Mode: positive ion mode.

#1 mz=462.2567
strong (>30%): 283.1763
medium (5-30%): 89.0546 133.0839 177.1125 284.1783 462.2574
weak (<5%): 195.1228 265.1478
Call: Composition C18H40NO12+; not identified further. Estimated probability 0.99. RT = 85 s.
Annotated peaks: 133.0839 C6H13O3+; 177.1125 C8H17O4+; 462.2574 precursor

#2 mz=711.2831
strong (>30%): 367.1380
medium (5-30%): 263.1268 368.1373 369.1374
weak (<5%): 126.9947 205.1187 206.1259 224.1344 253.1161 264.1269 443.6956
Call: Composition C32H48NaO16+; not identified further. Class: Carboxylic acids and derivatives. Estimated probability 0.98. RT = 109 s

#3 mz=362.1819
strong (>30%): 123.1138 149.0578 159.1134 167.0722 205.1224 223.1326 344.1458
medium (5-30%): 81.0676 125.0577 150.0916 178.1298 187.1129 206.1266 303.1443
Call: Composition C16H28NO8+; not identified further. Estimated probability 0.92. RT = 110 s.
Annotated peaks: 125.0577 C7H9O2+; 149.0578 C9H9O2+; 150.0916 C9H12NO+; 205.1224 C13H17O2+; 223.1326 C13H19O3+; 303.1443 C14H23O7+ (loss of C2H5NO)

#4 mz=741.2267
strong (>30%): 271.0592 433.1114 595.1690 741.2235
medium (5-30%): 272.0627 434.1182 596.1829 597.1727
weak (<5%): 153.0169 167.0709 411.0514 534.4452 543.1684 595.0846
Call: Ion C33H41O19+, likely [M+H]+ of C33H40O19; structure open. Estimated probability 0.82. RT = 117 s.
Annotated peaks: 271.0592 C15H11O5+; 433.1114 C21H21O10+; 595.1690 C27H31O15+; 741.2235 precursor

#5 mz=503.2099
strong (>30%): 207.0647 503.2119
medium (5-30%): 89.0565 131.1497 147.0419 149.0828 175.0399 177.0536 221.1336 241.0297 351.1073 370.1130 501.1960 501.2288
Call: Composition C21H36NaO12+; not identified further. Another ion of the same compound would help confirm this. Estimated probability 0.92. RT = 123 s.
Annotated peaks: 147.0419 C7H8NaO2+; 175.0399 C10H7O3+; 177.0536 C10H9O3+; 207.0647 C11H11O4+; 221.1336 C17H17+; 503.2119 precursor

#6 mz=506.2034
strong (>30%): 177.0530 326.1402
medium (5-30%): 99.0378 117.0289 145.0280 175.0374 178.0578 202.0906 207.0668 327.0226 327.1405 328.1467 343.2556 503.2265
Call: Ion C25H32NO10+, likely [M+H]+ of C25H31NO10; structure open. Estimated probability 0.91. RT = 141 s.
Annotated peaks: 145.0280 C9H5O2+; 175.0374 C10H7O3+; 177.0530 C10H9O3+; 326.1402 C19H20NO4+; 327.1405 C16H23O7+

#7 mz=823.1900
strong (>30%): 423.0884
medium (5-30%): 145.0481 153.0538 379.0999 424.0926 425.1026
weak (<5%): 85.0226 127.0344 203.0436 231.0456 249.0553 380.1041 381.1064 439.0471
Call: Composition C34H40NaO22+; not identified further. Estimated probability 0.96. RT = 148 s.
Annotated peaks: 153.0538 C8H9O3+; 231.0456 C7H12NaO7+

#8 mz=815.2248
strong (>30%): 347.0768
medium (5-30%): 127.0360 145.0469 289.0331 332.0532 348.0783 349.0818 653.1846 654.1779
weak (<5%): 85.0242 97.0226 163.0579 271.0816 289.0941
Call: Ion C35H43O22+, likely [M+H]+ of C35H42O22; structure open. Estimated probability 0.91. RT = 149 s.
Annotated peaks: 163.0579 C6H11O5+; 271.0816 C12H15O7+; 289.0331 C14H9O7+; 347.0768 C17H15O8+
Ranked candidates for C35H42O22 [M+H]+: COc1cc(-c2oc3c(OC)c(O)cc(O)c3c(=O)c2OC2OC(COC(=O)CC(C)(O)CC(=O)OC3OC(CO)C(O)C(O)C3O)C(O)C(O)C2O)ccc1O, p=16%; something else, p=84%

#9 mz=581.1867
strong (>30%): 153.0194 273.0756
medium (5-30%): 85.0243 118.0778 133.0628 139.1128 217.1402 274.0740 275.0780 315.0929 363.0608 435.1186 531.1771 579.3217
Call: Composition C27H33O14+; not identified further. Class: Flavonoids. Estimated probability 0.92. RT = 153 s.
Annotated peaks: 133.0628 C9H9O+; 139.1128 C9H15O+; 273.0756 C15H13O5+; 315.0929 C10H19O11+
Ranked candidates for C27H32O14 [M+H]+: CC1OC(Oc2cc(O)c3c(c2)OC(c2ccc(O)cc2)CC3=O)C(OC2OC(CO)C(O)C(O)C2O)C(O)C1O, p=7%; Naringenin-7-O-rutinoside, CC1OC(OCC2OC(Oc3cc(O)c4c(c3)OC(c3ccc(O)cc3)CC4=O)C(O)C(O)C2O)C(O)C(O)C1O, p=5%; something else, p=88%

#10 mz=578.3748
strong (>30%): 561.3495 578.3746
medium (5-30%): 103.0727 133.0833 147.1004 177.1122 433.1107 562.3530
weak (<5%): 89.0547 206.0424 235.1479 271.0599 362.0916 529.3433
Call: Ion C25H56NO13+, likely [M+NH4]+ of C25H52O13; structure open. Estimated probability 0.92. RT = 168 s.
Annotated peaks: 147.1004 C7H15O3+; 177.1122 C8H17O4+; 206.0424 C10H8NO4+; 235.1479 C18H19+; 561.3495 C25H53O13+ (loss of NH3); 578.3746 precursor
Ranked candidates for C25H52O13 [M+NH4]+: COCCOCCOCCOCCOCCOCCOCCOCCOCCOCCOCCOCCO, p=53%; something else, p=47%

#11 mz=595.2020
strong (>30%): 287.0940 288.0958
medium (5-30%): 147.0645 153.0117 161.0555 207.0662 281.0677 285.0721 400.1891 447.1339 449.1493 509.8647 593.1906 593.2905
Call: Composition C28H35O14+; not identified further. Class: Flavonoids. Estimated probability 0.92. RT = 208 s.
Annotated peaks: 147.0645 C6H11O4+; 207.0662 C11H11O4+; 285.0721 C16H13O5+; 287.0940 C9H19O10+

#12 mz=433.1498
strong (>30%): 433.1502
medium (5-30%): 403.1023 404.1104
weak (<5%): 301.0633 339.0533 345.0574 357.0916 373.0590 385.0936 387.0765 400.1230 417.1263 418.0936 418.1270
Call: Ion C22H25O9+, likely [M+H]+ of C22H24O9; structure open. Class: Flavonoids. Estimated probability 0.90. RT = 331 s.
Annotated peaks: 345.0574 C17H13O8+ (loss of C5H12O); 385.0936 C20H17O8+ (loss of C2H8O); 403.1023 C20H19O9+ (loss of C2H6); 433.1502 precursor
Ranked candidates for C22H24O9 [M+H]+: COc1c(O)ccc2c(C3OC(CO)C(O)C(O)C3O)c3cc(C)cc(O)c3c(O)c12, p=7%; COc1cc(-c2oc3c(OC)c(OC)cc(OC)c3c(=O)c2OC)cc(OC)c1OC, p=5%; something else, p=88%

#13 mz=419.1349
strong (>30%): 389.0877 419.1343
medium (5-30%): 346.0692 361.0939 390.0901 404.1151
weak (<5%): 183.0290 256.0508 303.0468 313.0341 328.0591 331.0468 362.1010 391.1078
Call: Ion C21H23O9+, likely [M+H]+ of C21H22O9; structure open. Class: Flavonoids. Estimated probability 0.96. RT = 341 s.
Annotated peaks: 183.0290 C8H7O5+; 303.0468 C15H11O7+; 331.0468 C16H11O8+ (loss of C5H12O); 361.0939 C18H17O8+ (loss of C3H6O); 389.0877 C19H17O9+ (loss of C2H6); 419.1343 precursor

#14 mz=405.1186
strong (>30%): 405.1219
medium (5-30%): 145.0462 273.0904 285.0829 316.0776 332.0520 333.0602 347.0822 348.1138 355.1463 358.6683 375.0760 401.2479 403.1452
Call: Formula C19H13FN8O2 ([M+H]+), rings plus double bonds: 17. No structure assigned. RT = 359 s.
Annotated peaks: 273.0904 C12H10FN6O+; 285.0829 C11H9N8O2+; 375.0760 C17H8FN8O2+ (loss of C2H6); 405.1219 precursor

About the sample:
Sample origin: Citrus sinensis
Acquired on: maXis 4G
Material: leaf
Extract: ethanol (100%)
Data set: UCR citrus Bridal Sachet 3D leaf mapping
